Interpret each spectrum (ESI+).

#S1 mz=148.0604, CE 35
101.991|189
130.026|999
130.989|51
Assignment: The ion is C5H10NO4+. Observed at 6.2 min.

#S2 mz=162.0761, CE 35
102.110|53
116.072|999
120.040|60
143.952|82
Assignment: The ion is C6H12NO4+. Observed at 9.7 min.
Ranked candidates for C6H11NO4 [M+H]+: CC(CC(N)C(=O)O)C(=O)O 25%; something else 75%
Peak assignments: 116.072 C5H10NO2+ (loss of CH2O2)

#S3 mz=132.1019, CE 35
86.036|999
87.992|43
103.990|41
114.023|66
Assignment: The ion is C6H14NO2+. Observed at 11.7 min.

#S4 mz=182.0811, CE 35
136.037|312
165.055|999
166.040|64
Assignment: The ion is C9H12NO3+. Observed at 12.2 min.
Peak assignments: 165.055 C9H9O3+ (loss of NH3)

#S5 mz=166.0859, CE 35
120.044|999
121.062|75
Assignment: The ion is C9H12NO2+. Observed at 14.8 min.
Ranked candidates for C9H11NO2 [M+H]+: benzocaine, CCOC(=O)c1ccc(N)cc1 10%; CCOC(=O)Nc1ccccc1 4%; something else 86%
Peak assignments: 120.044 C7H6NO+ (loss of C2H6O)

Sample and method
Species named by the depositors: Cucurbita maxima
MS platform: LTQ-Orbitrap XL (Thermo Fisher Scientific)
Sample metadata: isolate: KDRI2022_SE67_CM0001; treatment: boiled; tissue: fruit; organism: Cucurbita maxima
Data set: LC-MS analysis of boiled squash
